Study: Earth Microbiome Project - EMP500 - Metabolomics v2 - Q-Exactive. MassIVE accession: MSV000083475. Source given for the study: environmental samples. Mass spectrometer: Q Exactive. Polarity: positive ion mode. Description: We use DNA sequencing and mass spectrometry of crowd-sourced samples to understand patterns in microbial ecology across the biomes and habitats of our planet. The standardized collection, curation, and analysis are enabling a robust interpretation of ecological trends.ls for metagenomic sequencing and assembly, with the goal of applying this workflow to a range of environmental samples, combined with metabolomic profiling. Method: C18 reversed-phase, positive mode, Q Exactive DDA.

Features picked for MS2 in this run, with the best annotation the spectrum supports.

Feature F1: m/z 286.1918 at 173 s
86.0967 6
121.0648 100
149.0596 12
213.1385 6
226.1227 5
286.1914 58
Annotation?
Ion C17H24N3O+, likely [M+H]+ of C17H23N3O; structure open.
Ranked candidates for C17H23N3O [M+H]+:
N-[5-(quinolin-8-ylamino)pentyl]propanamide, CCC(=O)NCCCCCNc1cccc2cccnc12 38%
Mepyramine, COc1ccc(CN(CCN(C)C)c2ccccn2)cc1 28%
none of these 34%
Peak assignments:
86.0967 C5H12N+
121.0648 C8H9O+
213.1385 C14H17N2+
226.1227 C15H16NO+
286.1914 C17H24N3O+ precursor

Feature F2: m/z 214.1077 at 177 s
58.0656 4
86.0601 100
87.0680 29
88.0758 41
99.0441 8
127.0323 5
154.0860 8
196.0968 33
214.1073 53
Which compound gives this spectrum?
Ion formula C10H16NO4+; adduct and structure open.
Peak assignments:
58.0656 C3H8N+
86.0601 C4H8NO+
88.0758 C4H10NO+
99.0441 C5H7O2+
154.0860 C8H12NO2+
196.0968 C10H14NO3+
214.1073 C10H16NO4+ precursor

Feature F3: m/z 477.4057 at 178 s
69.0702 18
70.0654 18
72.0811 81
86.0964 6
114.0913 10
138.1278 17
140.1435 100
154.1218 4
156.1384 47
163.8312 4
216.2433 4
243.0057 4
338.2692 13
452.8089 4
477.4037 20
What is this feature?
Best formula C29H52N2O3 as [M+H]+; not identified further.
Peak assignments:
69.0702 C5H9+
70.0654 C4H8N+
72.0811 C4H10N+
86.0964 C5H12N+
114.0913 C6H12NO+
138.1278 C9H16N+
140.1435 C9H18N+
154.1218 C9H16NO+
156.1384 C9H18NO+
338.2692 C20H36NO3+
477.4037 C29H53N2O3+ precursor

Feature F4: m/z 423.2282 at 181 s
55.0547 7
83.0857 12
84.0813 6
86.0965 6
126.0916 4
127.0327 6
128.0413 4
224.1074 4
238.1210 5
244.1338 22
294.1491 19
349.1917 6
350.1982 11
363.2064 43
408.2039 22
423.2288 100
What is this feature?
Ion C25H31N2O4+, likely [M+H]+ of C25H30N2O4; structure open.
Peak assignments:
55.0547 C4H7+
83.0857 C6H11+
84.0813 C5H10N+
86.0965 C5H12N+
126.0916 C7H12NO+
224.1074 C15H14NO+
238.1210 C13H18O4+•
244.1338 C15H18NO2+
294.1491 C19H20NO2+
349.1917 C22H25N2O2+
350.1982 C22H26N2O2+•
363.2064 C23H27N2O2+
408.2039 C24H28N2O4+•
423.2288 C25H31N2O4+ precursor

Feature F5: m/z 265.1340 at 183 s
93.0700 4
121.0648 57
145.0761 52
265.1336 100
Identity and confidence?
Ion C17H17N2O+, likely [M+H]+ of C17H16N2O; structure open.
Ranked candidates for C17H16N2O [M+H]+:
Oc1ccc(CCN=Cc2c[nH]c3ccccc23)cc1 (in silico) 13%
none of these 87%
Peak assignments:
93.0700 C7H9+
121.0648 C8H9O+
145.0761 C9H9N2+
265.1336 C17H17N2O+ precursor

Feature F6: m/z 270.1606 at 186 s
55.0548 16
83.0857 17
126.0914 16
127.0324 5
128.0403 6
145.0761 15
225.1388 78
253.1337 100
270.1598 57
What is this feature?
Ion C16H20N3O+, likely [M+H]+ of C16H19N3O; structure open.
Peak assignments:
55.0548 C4H7+
83.0857 C6H11+
126.0914 C7H12NO+
145.0761 C9H9N2+
225.1388 C15H17N2+
253.1337 C16H17N2O+
270.1598 C16H20N3O+ precursor

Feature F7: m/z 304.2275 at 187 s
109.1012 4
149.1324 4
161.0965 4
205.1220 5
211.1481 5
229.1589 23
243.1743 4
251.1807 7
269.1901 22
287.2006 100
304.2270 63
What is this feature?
Ion formula C19H30NO2+; adduct and structure open.
Peak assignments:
109.1012 C8H13+
149.1324 C11H17+
161.0965 C11H13O+
205.1220 C13H17O2+
211.1481 C16H19+
229.1589 C16H21O+
243.1743 C17H23O+
269.1901 C19H25O+
287.2006 C19H27O2+
304.2270 C19H30NO2+ precursor

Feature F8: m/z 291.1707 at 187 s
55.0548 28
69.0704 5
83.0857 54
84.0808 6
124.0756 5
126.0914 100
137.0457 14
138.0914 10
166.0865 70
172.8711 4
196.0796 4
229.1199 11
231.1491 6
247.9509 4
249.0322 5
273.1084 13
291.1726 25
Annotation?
Ion formula probably C16H23N2O3+.
Peak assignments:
55.0548 C4H7+
69.0704 C5H9+
83.0857 C6H11+
84.0808 C5H10N+
124.0756 C7H10NO+
126.0914 C7H12NO+
138.0914 C8H12NO+
166.0865 C9H12NO2+
231.1491 C14H19N2O+
291.1726 C16H23N2O3+ precursor

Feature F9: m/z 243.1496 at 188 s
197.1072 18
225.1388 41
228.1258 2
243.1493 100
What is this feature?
Ion C15H19N2O+, likely [M+H]+ of C15H18N2O; structure open.
Ranked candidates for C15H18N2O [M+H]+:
9-(ethylamino)-1,2,3,4-tetrahydroacridin-4-ol, CCNc1c2c(nc3ccccc13)C(O)CCC2 17%
none of these 83%
Peak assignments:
197.1072 C13H13N2+
225.1388 C15H17N2+
243.1493 C15H19N2O+ precursor

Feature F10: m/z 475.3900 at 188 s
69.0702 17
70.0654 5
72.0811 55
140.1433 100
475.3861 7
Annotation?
C29H51N2O3+ fits the precursor and fragments; [M+H]+ of C29H50N2O3. Structure not assigned.
Peak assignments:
69.0702 C5H9+
70.0654 C4H8N+
72.0811 C4H10N+
140.1433 C9H18N+
475.3861 C29H51N2O3+ precursor

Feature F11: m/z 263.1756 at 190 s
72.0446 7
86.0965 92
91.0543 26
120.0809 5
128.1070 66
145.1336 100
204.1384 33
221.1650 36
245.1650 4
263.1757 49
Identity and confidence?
Ion formula C15H23N2O2+; adduct and structure open. Likely class: Benzene and substituted derivatives.
Peak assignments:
72.0446 C3H6NO+
86.0965 C5H12N+
91.0543 C7H7+
120.0809 C8H10N+
128.1070 C7H14NO+
145.1336 C7H17N2O+
204.1384 C13H18NO+
221.1650 C13H21N2O+
245.1650 C15H21N2O+
263.1757 C15H23N2O2+ precursor

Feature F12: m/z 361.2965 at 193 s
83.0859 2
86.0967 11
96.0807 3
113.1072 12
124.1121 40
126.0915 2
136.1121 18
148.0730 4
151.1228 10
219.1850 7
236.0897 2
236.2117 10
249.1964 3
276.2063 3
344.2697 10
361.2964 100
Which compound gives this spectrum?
Ion formula C21H37N4O+; adduct and structure open.
Peak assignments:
83.0859 C6H11+
86.0967 C5H12N+
96.0807 C6H10N+
113.1072 C6H13N2+
124.1121 C8H14N+
126.0915 C7H12NO+
136.1121 C9H14N+
151.1228 C9H15N2+
219.1850 C14H23N2+
236.2117 C14H26N3+
249.1964 C15H25N2O+
276.2063 C16H26N3O+
344.2697 C21H34N3O+
361.2964 C21H37N4O+ precursor

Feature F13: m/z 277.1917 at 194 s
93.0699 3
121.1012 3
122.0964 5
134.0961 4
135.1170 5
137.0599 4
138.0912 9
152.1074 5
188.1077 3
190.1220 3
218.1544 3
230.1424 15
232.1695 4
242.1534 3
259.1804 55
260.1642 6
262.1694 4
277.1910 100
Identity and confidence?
Ion formula probably C16H25N2O2+.
Peak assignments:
93.0699 C7H9+
122.0964 C8H12N+
134.0961 C9H12N+
137.0599 C8H9O2+
138.0912 C8H12NO+
152.1074 C9H14NO+
188.1077 C12H14NO+
190.1220 C12H16NO+
218.1544 C14H20NO+
230.1424 C14H18N2O+•
232.1695 C15H22NO+
242.1534 C16H20NO+
259.1804 C16H23N2O+
260.1642 C16H22NO2+
277.1910 C16H25N2O2+ precursor

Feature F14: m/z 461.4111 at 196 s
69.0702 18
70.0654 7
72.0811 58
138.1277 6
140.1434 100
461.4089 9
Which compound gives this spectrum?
Ion formula C29H53N2O2+; adduct and structure open.
Peak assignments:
69.0702 C5H9+
70.0654 C4H8N+
72.0811 C4H10N+
138.1277 C9H16N+
140.1434 C9H18N+
461.4089 C29H53N2O2+ precursor

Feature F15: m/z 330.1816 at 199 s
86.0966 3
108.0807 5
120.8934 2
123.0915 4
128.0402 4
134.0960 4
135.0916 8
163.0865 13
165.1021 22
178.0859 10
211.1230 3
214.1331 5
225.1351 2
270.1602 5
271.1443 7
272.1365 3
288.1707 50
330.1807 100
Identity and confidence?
Ion formula probably C18H24N3O3+.
Peak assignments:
86.0966 C5H12N+
108.0807 C7H10N+
123.0915 C7H11N2+
134.0960 C9H12N+
135.0916 C8H11N2+
163.0865 C9H11N2O+
165.1021 C9H13N2O+
178.0859 C10H12NO2+
211.1230 C14H15N2+
214.1331 C13H16N3+
270.1602 C16H20N3O+
271.1443 C16H19N2O2+
288.1707 C16H22N3O2+
330.1807 C18H24N3O3+ precursor

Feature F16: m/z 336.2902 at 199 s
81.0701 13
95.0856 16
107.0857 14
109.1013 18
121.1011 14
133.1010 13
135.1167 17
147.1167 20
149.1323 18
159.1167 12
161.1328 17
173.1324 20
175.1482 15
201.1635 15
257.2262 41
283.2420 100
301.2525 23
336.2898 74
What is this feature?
Ion formula C21H38NO2+; adduct and structure open. Likely class: Steroids and steroid derivatives.
Peak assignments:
81.0701 C6H9+
95.0856 C7H11+
107.0857 C8H11+
109.1013 C8H13+
149.1323 C11H17+
159.1167 C12H15+
161.1328 C12H17+
173.1324 C13H17+
175.1482 C13H19+
257.2262 C19H29+
283.2420 C21H31+
301.2525 C21H33O+
336.2898 C21H38NO2+ precursor

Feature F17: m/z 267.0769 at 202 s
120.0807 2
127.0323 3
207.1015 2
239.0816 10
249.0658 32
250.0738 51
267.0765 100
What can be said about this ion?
Ion C15H11N2O3+, likely [M+H]+ of C15H10N2O3; structure open.
Ranked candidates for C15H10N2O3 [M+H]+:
COc1ccc2c3cc[n+]([O-])c4ccc(=O)n(c2c1)c34 4%
2,12-dihydroxybenzimidazolo[2,1-a]isoquinolin-3-one, O=c1cc2ccn3c4ccccc4n(O)c3c-2cc1O 4%
[O-][n+]1c2c(O)cccc2cc2c1c1ccccc1n2O (in silico) 3%
none of these 89%
Peak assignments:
239.0816 C14H11N2O2+
249.0658 C15H9N2O2+
250.0738 C15H10N2O2+•
267.0765 C15H11N2O3+ precursor

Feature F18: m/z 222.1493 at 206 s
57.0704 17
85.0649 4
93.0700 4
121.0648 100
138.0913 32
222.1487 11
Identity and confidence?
[M+H]+, C13H19NO2, CCCCC(=O)NCCc1ccc(O)cc1, C5:0 Tyramine [level 2].
Peak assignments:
57.0704 C4H9+ (piece *CCCC)
85.0649 C5H9O+ (piece *C(=O)CCCC)
93.0700 C7H9+
121.0648 C8H9O+ (piece *CCc1ccc(O)cc1)
138.0913 C8H12NO+ (piece *NCCc1ccc(O)cc1)
222.1487 C13H20NO2+ precursor

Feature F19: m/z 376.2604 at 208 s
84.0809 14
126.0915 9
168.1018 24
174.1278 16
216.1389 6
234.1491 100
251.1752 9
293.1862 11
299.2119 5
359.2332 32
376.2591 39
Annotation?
Ion C21H34N3O3+, likely [M+H]+ of C21H33N3O3; structure open.
Peak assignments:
84.0809 C5H10N+
126.0915 C7H12NO+
168.1018 C9H14NO2+
174.1278 C12H16N+
216.1389 C14H18NO+
234.1491 C14H20NO2+
251.1752 C14H23N2O2+
293.1862 C16H25N2O3+
299.2119 C19H27N2O+
359.2332 C21H31N2O3+
376.2591 C21H34N3O3+ precursor

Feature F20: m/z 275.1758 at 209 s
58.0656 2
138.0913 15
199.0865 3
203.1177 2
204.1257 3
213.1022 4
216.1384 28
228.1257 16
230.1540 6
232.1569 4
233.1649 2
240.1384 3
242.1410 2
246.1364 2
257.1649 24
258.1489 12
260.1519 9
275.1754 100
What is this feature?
Ion formula C16H23N2O2+; adduct and structure open.
Peak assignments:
58.0656 C3H8N+
138.0913 C8H12NO+
203.1177 C12H15N2O+
204.1257 C12H16N2O+•
213.1022 C13H13N2O+
216.1384 C14H18NO+
228.1257 C14H16N2O+•
230.1540 C15H20NO+
232.1569 C14H20N2O+•
233.1649 C14H21N2O+
240.1384 C16H18NO+
257.1649 C16H21N2O+
258.1489 C16H20NO2+
260.1519 C15H20N2O2+•
275.1754 C16H23N2O2+ precursor

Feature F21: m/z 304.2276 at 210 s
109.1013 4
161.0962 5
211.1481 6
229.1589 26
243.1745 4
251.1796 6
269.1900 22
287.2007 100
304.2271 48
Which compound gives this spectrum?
Ion formula C19H30NO2+; adduct and structure open.
Peak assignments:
109.1013 C8H13+
161.0962 C11H13O+
211.1481 C16H19+
229.1589 C16H21O+
243.1745 C17H23O+
251.1796 C19H23+
269.1900 C19H25O+
287.2007 C19H27O2+
304.2271 C19H30NO2+ precursor

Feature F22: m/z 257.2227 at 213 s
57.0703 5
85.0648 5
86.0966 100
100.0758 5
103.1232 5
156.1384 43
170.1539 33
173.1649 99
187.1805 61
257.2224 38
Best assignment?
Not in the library, but it fragments like C4:0 N,N-diacyl cadaverine (CCCC(=O)NCCCCCNC(=O)CCC) offset by +14.0157 = +CH2. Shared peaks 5, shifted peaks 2. So [M+H]+ of C14H28N2O2. The link is tentative.
Peak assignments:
85.0648 C5H9O+
86.0966 C5H12N+
100.0758 C5H10NO+
103.1232 C5H15N2+
156.1384 C9H18NO+
170.1539 C10H20NO+
173.1649 C9H21N2O+
187.1805 C10H23N2O+
257.2224 C14H29N2O2+ precursor

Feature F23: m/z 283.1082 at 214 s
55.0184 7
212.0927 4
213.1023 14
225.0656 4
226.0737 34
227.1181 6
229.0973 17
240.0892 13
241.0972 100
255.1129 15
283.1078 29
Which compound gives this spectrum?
Ion formula probably C16H15N2O3+. Another ion of the same compound would help confirm this.
Peak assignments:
55.0184 C3H3O+
213.1023 C13H13N2O+
225.0656 C13H9N2O2+
226.0737 C13H10N2O2+•
227.1181 C14H15N2O+
229.0973 C13H13N2O2+
240.0892 C14H12N2O2+•
241.0972 C14H13N2O2+
255.1129 C15H15N2O2+
283.1078 C16H15N2O3+ precursor

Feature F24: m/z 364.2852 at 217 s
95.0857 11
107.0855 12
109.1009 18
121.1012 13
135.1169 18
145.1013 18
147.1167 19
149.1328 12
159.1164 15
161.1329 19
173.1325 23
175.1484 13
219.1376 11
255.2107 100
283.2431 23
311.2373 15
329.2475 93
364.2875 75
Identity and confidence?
No confident match or formula.

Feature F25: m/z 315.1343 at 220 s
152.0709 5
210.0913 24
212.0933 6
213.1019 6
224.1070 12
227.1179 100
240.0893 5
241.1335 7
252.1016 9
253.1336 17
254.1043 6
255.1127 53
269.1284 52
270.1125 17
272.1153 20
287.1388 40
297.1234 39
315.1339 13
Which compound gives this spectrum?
Ion C17H19N2O4+, likely [M+H]+ of C17H18N2O4; structure open. Likely class: Tetrapyrroles and derivatives.
Ranked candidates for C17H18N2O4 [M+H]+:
C=CC1=C(C)C(=O)NC1=Cc1[nH]c(C=O)c(CCC(=O)O)c1C 18%
C=CC1=C(C)C(=Cc2[nH]c(C=O)c(CCC(=O)O)c2C)NC1=O 9%
none of these 73%
Peak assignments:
152.0709 C8H10NO2+
210.0913 C14H12NO+
213.1019 C13H13N2O+
224.1070 C15H14NO+
227.1179 C14H15N2O+
241.1335 C15H17N2O+
252.1016 C16H14NO2+
253.1336 C16H17N2O+
255.1127 C15H15N2O2+
269.1284 C16H17N2O2+
270.1125 C16H16NO3+
272.1153 C15H16N2O3+•
287.1388 C16H19N2O3+
297.1234 C17H17N2O3+
315.1339 C17H19N2O4+ precursor

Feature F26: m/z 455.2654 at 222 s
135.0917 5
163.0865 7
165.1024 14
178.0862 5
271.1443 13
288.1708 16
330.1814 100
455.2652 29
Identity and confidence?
Ion formula C25H35N4O4+; adduct and structure open.
Peak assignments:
135.0917 C8H11N2+
163.0865 C9H11N2O+
165.1024 C9H13N2O+
178.0862 C10H12NO2+
271.1443 C16H19N2O2+
288.1708 C16H22N3O2+
330.1814 C18H24N3O3+
455.2652 C25H35N4O4+ precursor

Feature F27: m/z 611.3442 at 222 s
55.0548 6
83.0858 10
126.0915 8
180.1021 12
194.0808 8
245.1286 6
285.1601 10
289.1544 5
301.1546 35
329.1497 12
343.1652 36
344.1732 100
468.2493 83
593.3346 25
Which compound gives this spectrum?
Ion C33H47N4O7+, likely [M+H]+ of C33H46N4O7; structure open. Likely class: Tetrapyrroles and derivatives.
Peak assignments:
55.0548 C4H7+
83.0858 C6H11+
126.0915 C7H12NO+
180.1021 C10H14NO2+
194.0808 C10H12NO3+
245.1286 C14H17N2O2+
285.1601 C17H21N2O2+
289.1544 C16H21N2O3+
301.1546 C17H21N2O3+
329.1497 C18H21N2O4+
343.1652 C19H23N2O4+
344.1732 C19H24N2O4+•
468.2493 C26H34N3O5+
593.3346 C33H45N4O6+

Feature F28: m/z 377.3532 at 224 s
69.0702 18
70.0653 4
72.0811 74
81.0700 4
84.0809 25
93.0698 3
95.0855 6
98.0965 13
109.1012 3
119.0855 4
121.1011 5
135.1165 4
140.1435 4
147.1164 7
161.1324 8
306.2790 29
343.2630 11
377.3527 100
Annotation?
Ion C24H45N2O+, likely [M+H]+ of C24H44N2O; structure open.
Peak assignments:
69.0702 C5H9+
70.0653 C4H8N+
72.0811 C4H10N+
81.0700 C6H9+
84.0809 C5H10N+
93.0698 C7H9+
95.0855 C7H11+
98.0965 C6H12N+
109.1012 C8H13+
119.0855 C9H11+
140.1435 C9H18N+
161.1324 C12H17+
306.2790 C20H36NO+
377.3527 C24H45N2O+ precursor

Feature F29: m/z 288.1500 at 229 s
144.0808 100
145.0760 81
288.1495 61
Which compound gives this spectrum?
Ion C19H18N3+, likely [M+H]+ of C19H17N3; structure open. Likely class: Indoles and derivatives.
Peak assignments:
144.0808 C10H10N+
145.0760 C9H9N2+
288.1495 C19H18N3+ precursor
